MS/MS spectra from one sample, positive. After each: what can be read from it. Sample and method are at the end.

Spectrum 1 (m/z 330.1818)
(70.066 14) <C4H8N+>
(72.081 5) <C4H10N+>
(86.096 25) <C5H12N+>
(110.935 4)
(120.081 4) <C8H10N+>
(129.103 5) <C6H13N2O+>
(141.102 8) <C7H13N2O+>
(144.081 100) <C10H10N+>
(145.084 7)
(156.081 7) <C11H10N+>
(170.060 9) <C11H8NO+>
(171.092 15) <C11H11N2+>
(182.061 7) <C12H8NO+>
(313.155 7) <C18H21N2O3+ loss of NH3>
Likely formula C18H23N3O3 ([M+H]+, ion C18H24N3O3+). Confidence 0.96. It comes off at 3.0 min.
Chance of each structure for C18H23N3O3 [M+H]+: 10% CC(C)CC(NC(=O)C1Cc2c([nH]c3ccccc23)CN1)C(=O)O (in silico); 3% CCC(C)C(NC(=O)C1Cc2c([nH]c3ccccc23)CN1)C(=O)O (in silico); 87% not listed

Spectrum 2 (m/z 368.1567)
(57.070 11) <C4H9+>
(69.034 6) <C4H5O+>
(70.065 12) <C4H8N+>
(72.081 9) <C4H10N+>
(84.081 6) <C5H10N+>
(86.096 20) <C5H12N+>
(91.890 9)
(116.071 7) <C5H10NO2+>
(120.081 31) <C8H10N+>
(138.055 8) <C7H8NO2+>
(152.057 100) <C5H6N5O+>
(166.086 7) <C9H12NO2+>
(177.102 15) <C10H13N2O+>
(217.107 30) <C10H17O5+>
Likely formula C15H21N5O6 ([M+H]+, ion C15H22N5O6+). Confidence 0.96. It comes off at 2.9 min.
Chance of each structure for C15H21N5O6 [M+H]+: 16% CC(C)CC(=O)Nc1nc2c(ncn2C2OC(CO)C(O)C2O)c(=O)[nH]1 (in silico); 84% not listed

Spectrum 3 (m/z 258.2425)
(57.070 5) <C4H9+>
(60.045 11) <C2H6NO+>
(69.070 4) <C5H9+>
(81.070 5) <C6H9+>
(95.086 9) <C7H11+>
(97.101 4) <C7H13+>
(109.101 5) <C8H13+>
(123.117 3) <C9H15+>
(164.930 4)
(212.238 12) <C14H30N+ loss of CH2O2>
(228.232 49) <C14H30NO+ loss of CH2O>
(229.235 8)
(240.232 30) <C15H30NO+ loss of H2O>
(258.243 100) <C15H32NO2+ precursor>
Composition C15H32NO2+; not identified further. Confidence 1.00. It comes off at 4.3 min.

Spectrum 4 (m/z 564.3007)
(70.065 33) <C4H8N+>
(72.081 10) <C4H10N+>
(84.081 7) <C5H10N+>
(86.096 100) <C5H12N+>
(91.890 16)
(120.081 77) <C8H10N+>
(121.084 10)
(129.102 6) <C6H13N2O+>
(132.102 7) <C6H14NO2+>
(143.118 13) <C7H15N2O+>
(171.113 8) <C8H15N2O2+>
(286.140 8) <C12H20N3O5+>
(387.203 8)
(405.213 10) <C20H29N4O5+>
Likely formula C27H41N5O8 ([M+H]+, ion C27H42N5O8+). Confidence 0.92. It comes off at 3.0 min.

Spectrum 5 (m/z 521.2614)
(70.065 60) <C4H8N+>
(72.081 25) <C4H10N+>
(84.081 23) <C5H10N+>
(86.096 100) <C5H12N+>
(110.071 13) <C5H8N3+>
(116.071 56) <C5H10NO2+>
(120.081 19) <C8H10N+>
(129.102 30) <C6H13N2O+>
(136.076 76) <C8H10NO+>
(213.123 19) <C10H17N2O3+>
(229.154 23) <C11H21N2O3+>
(265.118 39) <C13H17N2O4+>
(293.113 58) <C14H17N2O5+>
(294.117 11)
Likely formula C25H36N4O8 ([M+H]+, ion C25H37N4O8+). Confidence 0.96. It comes off at 2.7 min.
Chance of each structure for C25H36N4O8 [M+H]+: 8% CCC(C)C(NC(=O)C(CCC(=O)O)NC(=O)C(N)Cc1ccc(O)cc1)C(=O)N1CCCC1C(=O)O (in silico); 7% CC(C)CC(NC(=O)C(CCC(=O)O)NC(=O)C(N)Cc1ccc(O)cc1)C(=O)N1CCCC1C(=O)O (in silico); 85% not listed

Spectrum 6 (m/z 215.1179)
(53.039 1)
(72.081 1) <C4H10N+>
(80.050 2) <C5H6N+>
(80.948 2)
(86.096 1)
(97.065 1) <C6H9O+>
(121.076 6) <C7H9N2+ loss of C6H6O>
(122.084 1)
(139.087 20) <C7H11N2O+ loss of C6H4>
(140.090 1)
(215.118 100) <C13H15N2O+ precursor>
Likely formula C13H14N2O ([M+H]+, ion C13H15N2O+). Confidence 0.95. It comes off at 3.1 min.
Chance of each structure for C13H14N2O [M+H]+: 16% 4-[(5,6-dimethylpyrazin-2-yl)methyl]phenol, Cc1ncc(Cc2ccc(O)cc2)nc1C; 4% Cc1cnc(C)c(Cc2ccc(O)cc2)n1 (in silico); 80% not listed

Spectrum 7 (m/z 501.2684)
(70.065 32) <C4H8N+>
(72.081 18) <C4H10N+>
(84.081 11) <C5H10N+>
(86.097 100) <C5H12N+>
(87.100 6)
(110.071 6) <C5H8N3+>
(120.081 12) <C8H10N+>
(129.102 7) <C6H13N2O+>
(132.102 7) <C6H14NO2+>
(143.118 10) <C7H15N2O+>
(159.092 6) <C10H11N2+>
(171.113 9) <C8H15N2O2+>
(201.124 8) <C9H17N2O3+>
(501.268 6) <C24H38N4NaO6+ precursor>
Likely formula C24H38N4O6 ([M+Na]+, ion C24H38N4NaO6+). This ion alone may not settle the call. Confidence 0.90. It comes off at 2.9 min.

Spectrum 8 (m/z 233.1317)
(57.070 27) <C4H9+>
(72.045 7) <C3H6NO+>
(78.037 6) <C2H8NS+>
(85.065 15) <C5H9O+>
(86.096 7) <C5H12N+>
(102.037 10) <C4H8NS+>
(114.037 7) <C5H8NS+>
(114.091 5) <C6H12NO+>
(131.064 8) <C5H11N2S+>
(132.048 18) <C5H10NOS+>
(149.074 44) <C5H13N2OS+ loss of C5H8O>
(156.102 100) <C8H14NO2+ loss of C2H7NS>
(157.105 9)
(233.132 13) <C10H21N2O2S+ precursor>
Likely formula C10H20N2O2S ([M+H]+, ion C10H21N2O2S+). Likely class: Carboxylic acids and derivatives. Confidence 0.98. It comes off at 3.4 min.
Chance of each structure for C10H20N2O2S [M+H]+: 15% CCC(C)C(=O)NCCC(=O)NCCS (in silico); 85% not listed

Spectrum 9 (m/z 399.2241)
(70.065 31) <C4H8N+>
(71.086 11) <C5H11+>
(84.081 14) <C5H10N+>
(86.096 96) <C5H12N+>
(89.060 18) <C4H9O2+>
(116.071 17) <C5H10NO2+>
(129.055 12) <C6H9O3+>
(132.102 55) <C6H14NO2+>
(141.102 21) <C7H13N2O+>
(143.118 29) <C7H15N2O+>
(169.097 11) <C8H13N2O2+>
(189.123 25) <C8H17N2O3+>
(211.108 100) <C10H15N2O3+>
(212.111 12)
Composition C18H31N4O6+; not identified further. Confidence 0.97. It comes off at 3.0 min.

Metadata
Species: Bacteroides uniformis
Instrument: Q Exactive
Preparation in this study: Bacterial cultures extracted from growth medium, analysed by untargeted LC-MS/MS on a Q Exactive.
Sample: strain: G000154205 | Bacteroides_uniformis_AO9; time: 72 h; treatment: no bile acids (control); material: bacterial culture
Study: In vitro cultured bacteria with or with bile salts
Tags: Bile acids, Mono-culture
